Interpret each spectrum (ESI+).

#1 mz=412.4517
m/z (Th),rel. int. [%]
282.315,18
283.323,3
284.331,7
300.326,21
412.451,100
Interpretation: C27H58NO+; most likely C27H58NO as [M]+. No structure assigned. Class: Organonitrogen compounds. Eluted at 9.1 min.
Assigned peaks: 282.315 C19H40N+; 284.331 C19H42N+; 300.326 C19H42NO+; 412.451 C27H58NO+ precursor

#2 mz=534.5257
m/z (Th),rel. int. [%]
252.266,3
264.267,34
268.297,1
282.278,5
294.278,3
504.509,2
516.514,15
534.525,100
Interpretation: [M+H-H2O]+ of Cer 18:1;O2/17:0, C35H69NO3 (rule-based lipid annotation). Eluted at 8.5 min.
Assigned peaks: 264.267 C18H34N+; 268.297 C18H38N+; 282.278 C18H36NO+; 294.278 C19H36NO+; 504.509 C34H66NO+; 516.514 C35H66NO+; 534.525 C35H68NO2+ precursor

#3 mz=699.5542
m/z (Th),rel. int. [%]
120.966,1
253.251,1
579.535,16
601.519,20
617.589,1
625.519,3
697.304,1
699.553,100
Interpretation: Tentative composition C42H76NaO6+. Eluted at 8.8 min.
Assigned peaks: 253.251 C17H33O+; 579.535 C37H71O4+; 601.519 C39H69O4+; 625.519 C41H69O4+; 699.553 C42H76NaO6+ precursor

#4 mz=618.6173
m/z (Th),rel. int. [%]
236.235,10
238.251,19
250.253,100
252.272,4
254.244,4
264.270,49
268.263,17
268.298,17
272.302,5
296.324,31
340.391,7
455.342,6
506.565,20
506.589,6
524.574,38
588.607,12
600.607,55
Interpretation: Lipid: Cer 41:1;O2 (C41H81NO3, [M+H-H2O]+). Eluted at 8.7 min.
Assigned peaks: 236.235 C16H30N+; 238.251 C16H32N+; 250.253 C17H32N+; 268.263 C17H34NO+; 268.298 C18H38N+; 340.391 C23H50N+; 506.565 C35H72N+; 524.574 C35H74NO+; 588.607 C40H78NO+; 600.607 C41H78NO+

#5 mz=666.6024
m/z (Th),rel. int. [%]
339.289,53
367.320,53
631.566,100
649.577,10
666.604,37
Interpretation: Head-group and chain ions give diacylglycerol: DG 18:1_20:1, C41H76O5, [M+NH4]+. Eluted at 8.5 min.
Assigned peaks: 339.289 C21H39O3+; 367.320 C23H43O3+; 631.566 C41H75O4+; 649.577 C41H77O5+; 666.604 C41H80NO5+ precursor

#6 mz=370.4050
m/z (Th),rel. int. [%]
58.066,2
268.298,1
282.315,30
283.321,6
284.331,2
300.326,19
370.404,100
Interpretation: Composition C24H52NO+; not identified further. Class: Organonitrogen compounds. Eluted at 8.4 min.
Assigned peaks: 268.298 C18H38N+; 282.315 C19H40N+; 284.331 C19H42N+; 300.326 C19H42NO+; 370.404 C24H52NO+ precursor

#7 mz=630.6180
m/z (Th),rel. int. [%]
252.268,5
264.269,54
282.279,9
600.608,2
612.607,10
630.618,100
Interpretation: Head-group and chain ions give ceramide: Cer 18:1;O2/24:1, C42H81NO3, [M+H-H2O]+. Eluted at 8.5 min.
Assigned peaks: 252.268 C17H34N+; 264.269 C18H34N+; 282.279 C18H36NO+; 600.608 C41H78NO+; 612.607 C42H78NO+; 630.618 C42H80NO2+ precursor

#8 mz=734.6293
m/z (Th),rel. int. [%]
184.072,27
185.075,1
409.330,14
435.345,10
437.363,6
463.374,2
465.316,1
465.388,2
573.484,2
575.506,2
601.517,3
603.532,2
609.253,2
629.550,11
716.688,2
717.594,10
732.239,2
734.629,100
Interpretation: Lipid: TG 42:3 (C45H80O6, [M+NH4]+). Eluted at 9.1 min.
Assigned peaks: 409.330 C25H45O4+; 435.345 C27H47O4+; 437.363 C27H49O4+; 463.374 C29H51O4+; 465.316 C27H45O6+; 573.484 C37H65O4+; 601.517 C39H69O4+; 603.532 C39H71O4+; 629.550 C41H73O4+; 734.629 C45H84NO6+ precursor

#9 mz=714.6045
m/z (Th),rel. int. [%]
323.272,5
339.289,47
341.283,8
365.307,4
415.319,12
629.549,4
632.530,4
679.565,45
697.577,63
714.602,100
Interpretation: Fragments are those of a diacylglycerol. Mass fits DG 18:1_24:5, C45H76O5, as [M+NH4]+. Eluted at 8.2 min.
Assigned peaks: 323.272 C24H35+; 339.289 C21H39O3+; 341.283 C24H37O+; 415.319 C27H43O3+; 629.549 C41H73O4+; 679.565 C45H75O4+; 697.577 C45H77O5+; 714.602 C45H80NO5+ precursor

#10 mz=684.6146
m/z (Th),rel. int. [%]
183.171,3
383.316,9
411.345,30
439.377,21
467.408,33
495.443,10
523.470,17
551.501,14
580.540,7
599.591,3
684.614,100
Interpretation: Level 3: TG 38:0 | C41H78O6 | [M+NH4]+. Only the total of carbons and double bonds is known. Eluted at 9.1 min.
Assigned peaks: 383.316 C23H43O4+; 411.345 C25H47O4+; 439.377 C27H51O4+; 467.408 C29H55O4+; 523.470 C33H63O4+; 551.501 C35H67O4+; 684.614 C41H82NO6+ precursor

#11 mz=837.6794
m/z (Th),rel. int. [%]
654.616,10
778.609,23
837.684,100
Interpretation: [M+Na]+ of SM 42:1;O2, C47H95N2O6P. Eluted at 8.0 min.
Assigned peaks: 778.609 C44H86NNaO6P+; 837.684 C47H95N2NaO6P+ precursor

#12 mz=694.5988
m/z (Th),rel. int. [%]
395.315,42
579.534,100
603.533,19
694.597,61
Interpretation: C42H80NO6+; most likely C42H76O6 as [M+NH4]+. No structure assigned. Class: Glycerolipids. Eluted at 8.8 min.
Assigned peaks: 395.315 C24H43O4+; 579.534 C37H71O4+; 603.533 C39H71O4+; 694.597 C42H80NO6+ precursor

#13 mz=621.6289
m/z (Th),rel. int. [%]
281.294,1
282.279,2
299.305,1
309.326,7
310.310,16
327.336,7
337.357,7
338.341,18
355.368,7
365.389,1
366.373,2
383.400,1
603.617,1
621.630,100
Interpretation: Composition C40H81N2O2+; not identified further. Eluted at 8.7 min.
Assigned peaks: 281.294 C18H37N2+; 282.279 C18H36NO+; 299.305 C18H39N2O+; 309.326 C20H41N2+; 310.310 C20H40NO+; 327.336 C20H43N2O+; 337.357 C22H45N2+; 338.341 C22H44NO+; 355.368 C22H47N2O+; 365.389 C24H49N2+; 366.373 C24H48NO+; 383.400 C24H51N2O+; 603.617 C40H79N2O+; 621.630 C40H81N2O2+ precursor

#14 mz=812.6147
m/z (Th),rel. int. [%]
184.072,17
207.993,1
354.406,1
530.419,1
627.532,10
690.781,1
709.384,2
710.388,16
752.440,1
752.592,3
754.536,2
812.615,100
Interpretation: [M+H]+ of PC 38:3, C46H86NO8P (rule-based lipid annotation). Eluted at 8.9 min.
Assigned peaks: 184.072 C5H15NO4P+; 354.406 C24H52N+; 530.419 C33H56NO4+; 627.532 C41H71O4+; 752.592 C44H83NO6P+; 754.536 C42H77NO8P+; 812.615 C46H87NO8P+ precursor

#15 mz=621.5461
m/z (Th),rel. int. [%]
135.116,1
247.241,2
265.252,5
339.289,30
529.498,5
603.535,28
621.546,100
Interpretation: C39H73O5+; most likely C39H72O5 as [M+H]+. No structure assigned. Class: Glycerolipids. Eluted at 8.1 min.
Assigned peaks: 135.116 C10H15+; 247.241 C18H31+; 265.252 C18H33O+; 339.289 C21H39O3+; 529.498 C36H65O2+; 603.535 C39H71O4+; 621.546 C39H73O5+ precursor

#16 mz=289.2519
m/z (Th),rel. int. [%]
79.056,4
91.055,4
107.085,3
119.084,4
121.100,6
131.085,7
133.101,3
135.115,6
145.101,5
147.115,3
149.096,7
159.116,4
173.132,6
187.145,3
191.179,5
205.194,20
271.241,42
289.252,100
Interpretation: Composition C20H33O+; not identified further. Eluted at 8.0 min.
Assigned peaks: 91.055 C7H7+; 107.085 C8H11+; 119.084 C9H11+; 121.100 C9H13+; 131.085 C10H11+; 133.101 C10H13+; 135.115 C10H15+; 145.101 C11H13+; 147.115 C11H15+; 149.096 C10H13O+; 159.116 C12H15+; 173.132 C13H17+; 191.179 C14H23+; 205.194 C15H25+; 271.241 C20H31+; 289.252 C20H33O+ precursor

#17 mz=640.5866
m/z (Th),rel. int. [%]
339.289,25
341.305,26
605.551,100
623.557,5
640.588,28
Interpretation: Fragments are those of a diacylglycerol. Mass fits DG 18:0_18:1, C39H74O5, as [M+NH4]+. Eluted at 8.5 min.
Assigned peaks: 339.289 C21H39O3+; 341.305 C21H41O3+; 605.551 C39H73O4+; 623.557 C39H75O5+; 640.588 C39H78NO5+ precursor

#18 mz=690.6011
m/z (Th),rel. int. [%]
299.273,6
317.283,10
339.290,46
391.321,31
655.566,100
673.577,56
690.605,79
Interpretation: diacylglycerol; DG 18:1_22:3; C43H76O5; [M+NH4]+. Chain lengths come from the fragments; sn-positions and double-bond positions are open. Eluted at 8.4 min.
Assigned peaks: 299.273 C22H35+; 317.283 C22H37O+; 339.290 C21H39O3+; 391.321 C25H43O3+; 655.566 C43H75O4+; 673.577 C43H77O5+; 690.605 C43H80NO5+ precursor

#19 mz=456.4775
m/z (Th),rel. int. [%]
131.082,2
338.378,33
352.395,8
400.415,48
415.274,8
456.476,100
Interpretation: Composition C29H62NO2+; not identified further. Eluted at 8.6 min.
Assigned peaks: 338.378 C23H48N+; 352.395 C24H50N+; 400.415 C25H54NO2+; 456.476 C29H62NO2+ precursor

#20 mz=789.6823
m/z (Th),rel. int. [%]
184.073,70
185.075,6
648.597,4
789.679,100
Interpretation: [M+H]+ of SM 40:0;O2, C45H93N2O6P (rule-based lipid annotation). Eluted at 8.1 min.
Assigned peaks: 184.073 C5H15NO4P+; 789.679 C45H94N2O6P+ precursor

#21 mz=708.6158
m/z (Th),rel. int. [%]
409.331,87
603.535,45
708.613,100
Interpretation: C43H82NO6+; most likely C43H78O6 as [M+NH4]+. No structure assigned. Class: Glycerolipids. Eluted at 8.9 min.
Assigned peaks: 409.331 C25H45O4+; 603.535 C39H71O4+; 708.613 C43H82NO6+ precursor

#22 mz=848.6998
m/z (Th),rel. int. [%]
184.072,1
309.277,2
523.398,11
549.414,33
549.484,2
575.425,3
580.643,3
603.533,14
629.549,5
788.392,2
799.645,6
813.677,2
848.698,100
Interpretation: C51H94NO8+; most likely C51H90O8 as [M+NH4]+. No structure assigned. Eluted at 8.8 min.
Assigned peaks: 309.277 C20H37O2+; 523.398 C31H55O6+; 549.414 C33H57O6+; 549.484 C35H65O4+; 575.425 C35H59O6+; 603.533 C39H71O4+; 629.549 C41H73O4+; 799.645 C50H87O7+; 848.698 C51H94NO8+ precursor

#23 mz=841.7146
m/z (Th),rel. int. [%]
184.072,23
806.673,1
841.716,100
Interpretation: Level 3: SM 44:2;O2 | C49H97N2O6P | [M+H]+. Sum composition; the individual chains are not resolved. Eluted at 8.1 min.
Assigned peaks: 184.072 C5H15NO4P+; 806.673 C49H93NO5P+; 841.716 C49H98N2O6P+ precursor

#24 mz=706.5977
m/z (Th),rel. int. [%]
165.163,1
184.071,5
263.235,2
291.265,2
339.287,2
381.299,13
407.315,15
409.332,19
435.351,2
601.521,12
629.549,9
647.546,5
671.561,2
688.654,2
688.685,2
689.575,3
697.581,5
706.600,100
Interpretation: Composition C43H80NO6+; not identified further. Eluted at 8.6 min.
Assigned peaks: 165.163 C12H21+; 263.235 C18H31O+; 339.287 C21H39O3+; 381.299 C23H41O4+; 407.315 C25H43O4+; 409.332 C25H45O4+; 629.549 C41H73O4+; 647.546 C40H73NO5+•; 671.561 C43H75O5+; 706.600 C43H80NO6+ precursor

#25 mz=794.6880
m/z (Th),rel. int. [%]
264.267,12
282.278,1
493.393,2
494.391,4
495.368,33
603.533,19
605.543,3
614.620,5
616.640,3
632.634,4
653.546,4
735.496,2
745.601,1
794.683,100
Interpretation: C48H92NO7+; most likely C48H93NO8 as [M+H-H2O]+. No structure assigned. Eluted at 8.4 min.
Assigned peaks: 264.267 C18H34N+; 282.278 C18H36NO+; 495.368 C29H51O6+; 603.533 C39H71O4+; 614.620 C42H80NO+; 616.640 C42H82NO+; 632.634 C42H82NO2+; 794.683 C48H92NO7+ precursor

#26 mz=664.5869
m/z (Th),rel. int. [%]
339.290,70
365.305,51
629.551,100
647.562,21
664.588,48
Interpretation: diacylglycerol; DG 18:1_20:2; C41H74O5; [M+NH4]+. Eluted at 8.2 min.
Assigned peaks: 339.290 C21H39O3+; 365.305 C23H41O3+; 629.551 C41H73O4+; 647.562 C41H75O5+; 664.588 C41H78NO5+ precursor

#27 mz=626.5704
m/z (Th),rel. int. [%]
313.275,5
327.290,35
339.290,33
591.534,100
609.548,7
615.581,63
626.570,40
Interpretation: Composition C38H76NO5+; not identified further. Class: Glycerolipids. Eluted at 8.2 min.
Assigned peaks: 327.290 C20H39O3+; 591.534 C38H71O4+; 626.570 C38H76NO5+ precursor

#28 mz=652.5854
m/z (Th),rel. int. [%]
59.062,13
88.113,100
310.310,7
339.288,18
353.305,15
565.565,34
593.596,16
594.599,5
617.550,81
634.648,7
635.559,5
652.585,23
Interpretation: Composition C40H78NO5+; not identified further. Class: Glycerolipids. Eluted at 8.3 min.
Assigned peaks: 310.310 C20H40NO+; 339.288 C21H39O3+; 353.305 C22H41O3+; 617.550 C40H73O4+; 635.559 C40H75O5+; 652.585 C40H78NO5+ precursor

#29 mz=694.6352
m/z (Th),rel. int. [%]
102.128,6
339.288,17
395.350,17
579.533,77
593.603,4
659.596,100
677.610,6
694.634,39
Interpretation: Composition C43H84NO5+; not identified further. Class: Glycerolipids. Eluted at 9.0 min.
Assigned peaks: 339.288 C21H39O3+; 395.350 C25H47O3+; 579.533 C37H71O4+; 659.596 C43H79O4+; 694.634 C43H84NO5+ precursor

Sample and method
Source: Homo sapiens
This injection: strain: Huh7 Lok cell line; medium: delipidated serum DMEM; treatment: oleic acid; time: 24 h; method: QTOF positive mode; material: cells; dose: 200 uM; genotype: non-target control
Dataset: Metabolomics Workbench ST000685 - GNPS - Lipidomics analysis for human liver cell lines
